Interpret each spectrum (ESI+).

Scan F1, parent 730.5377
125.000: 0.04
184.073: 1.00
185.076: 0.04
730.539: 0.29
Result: Fragments are those of a phosphatidylcholine. Mass fits PC 32:2, C40H76NO8P, as [M+H]+. Retention 942 s.

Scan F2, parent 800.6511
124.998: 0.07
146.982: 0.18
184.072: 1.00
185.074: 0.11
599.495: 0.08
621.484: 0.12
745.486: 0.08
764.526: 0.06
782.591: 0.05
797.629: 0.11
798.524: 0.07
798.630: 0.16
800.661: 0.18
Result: C46H91NO7P+; most likely C46H90NO7P as [M+H]+. No structure assigned. Likely class: Glycerophospholipids. Retention 942 s.
Annotated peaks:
m/z 621.484 C34H70O7P+

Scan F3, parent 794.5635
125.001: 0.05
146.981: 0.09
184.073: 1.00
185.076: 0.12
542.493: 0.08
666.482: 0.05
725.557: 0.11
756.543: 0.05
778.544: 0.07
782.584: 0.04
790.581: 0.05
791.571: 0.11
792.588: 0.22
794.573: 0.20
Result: C45H81NO8P+; most likely C45H80NO8P as [M+H]+. No structure assigned. Likely class: Glycerophospholipids. Retention 945 s.
Annotated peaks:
m/z 542.493 C36H64NO2+
m/z 666.482 C38H69NO6P+
m/z 778.544 C44H77NO8P+ (loss of CH4)
m/z 794.573 C45H81NO8P+ (precursor)

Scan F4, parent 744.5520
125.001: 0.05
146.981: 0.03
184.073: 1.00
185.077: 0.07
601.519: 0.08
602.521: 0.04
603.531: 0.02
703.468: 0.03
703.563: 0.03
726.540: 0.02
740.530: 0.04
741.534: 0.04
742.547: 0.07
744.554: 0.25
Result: C41H79NO8P+; most likely C41H78NO8P as [M+H]+. No structure assigned. Likely class: Glycerophospholipids. Retention 946 s.
Annotated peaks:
m/z 601.519 C39H69O4+
m/z 602.521 C35H73NO4P+
m/z 744.554 C41H79NO8P+ (precursor)

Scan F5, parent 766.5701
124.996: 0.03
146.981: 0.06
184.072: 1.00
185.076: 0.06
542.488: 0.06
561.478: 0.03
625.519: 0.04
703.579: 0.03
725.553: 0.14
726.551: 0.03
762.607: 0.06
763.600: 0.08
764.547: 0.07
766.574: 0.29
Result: The ion is C44H81NO7P+. Likely class: Glycerophospholipids. Retention 954 s.

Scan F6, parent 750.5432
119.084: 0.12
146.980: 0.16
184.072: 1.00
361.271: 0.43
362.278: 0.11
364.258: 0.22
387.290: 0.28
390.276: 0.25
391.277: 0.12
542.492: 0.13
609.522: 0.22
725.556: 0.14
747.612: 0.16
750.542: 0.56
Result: The ion is C43H77NO7P+. Likely class: Glycerophospholipids. Retention 955 s.
Annotated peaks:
m/z 119.084 C9H11+
m/z 361.271 C23H37O3+
m/z 364.258 C18H39NO4P+
m/z 387.290 C25H39O3+
m/z 542.492 C36H64NO2+
m/z 750.542 C43H77NO7P+ (precursor)

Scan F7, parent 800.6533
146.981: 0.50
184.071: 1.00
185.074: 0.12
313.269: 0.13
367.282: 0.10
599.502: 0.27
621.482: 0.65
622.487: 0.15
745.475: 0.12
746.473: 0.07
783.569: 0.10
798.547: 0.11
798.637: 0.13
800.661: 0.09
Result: Lipid PC O-38:2 (C46H90NO7P, [M+H]+); chains and positions are not fixed. Retention 956 s.
Annotated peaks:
m/z 367.282 C22H39O4+
m/z 621.482 C34H70O7P+
m/z 800.661 C46H91NO7P+ (precursor)

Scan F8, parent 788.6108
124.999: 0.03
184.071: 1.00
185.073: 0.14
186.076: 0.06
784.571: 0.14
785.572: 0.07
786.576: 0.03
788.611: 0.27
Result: PC 36:1, C44H86NO8P, [M+H]+; phosphatidylcholine by its class-specific fragments. Retention 959 s.

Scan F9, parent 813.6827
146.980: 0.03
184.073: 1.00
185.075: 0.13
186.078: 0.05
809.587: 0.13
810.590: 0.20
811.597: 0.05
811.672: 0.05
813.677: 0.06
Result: C47H94N2O6P+; most likely C47H93N2O6P as [M+H]+. No structure assigned. Retention 960 s.

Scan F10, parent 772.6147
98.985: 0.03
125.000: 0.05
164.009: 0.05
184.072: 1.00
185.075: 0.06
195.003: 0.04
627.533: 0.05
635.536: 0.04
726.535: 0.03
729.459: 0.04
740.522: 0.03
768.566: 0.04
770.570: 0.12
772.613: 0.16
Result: ether phosphatidylcholine; PC O-36:2; C44H86NO7P; [M+H]+. Only the total of carbons and double bonds is known. Retention 963 s.
Annotated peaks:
m/z 164.009 C4H7NO4P+
m/z 627.533 C41H71O4+
m/z 772.613 C44H87NO7P+ (precursor)

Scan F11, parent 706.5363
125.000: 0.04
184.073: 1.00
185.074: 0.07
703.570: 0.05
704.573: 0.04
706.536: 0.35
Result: Level 3: PC 30:0 | C38H76NO8P | [M+H]+. Sum composition; the individual chains are not resolved. Retention 966 s.

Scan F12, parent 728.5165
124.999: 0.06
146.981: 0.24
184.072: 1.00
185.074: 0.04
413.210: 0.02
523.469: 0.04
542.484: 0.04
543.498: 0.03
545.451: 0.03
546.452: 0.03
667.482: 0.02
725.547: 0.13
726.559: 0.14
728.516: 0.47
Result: The ion is C38H76NNaO8P+. Likely class: Glycerophospholipids. Another ion of the same compound would help confirm this. Retention 966 s.

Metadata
Sample origin: Homo sapiens
Mass spectrometer: maXis
Sample: material: lung tissue; extract: ethyl acetate:methanol:water 2:2:1; clinical group: cystic fibrosis
Study: Cystic Fibrosis Human lung tissue
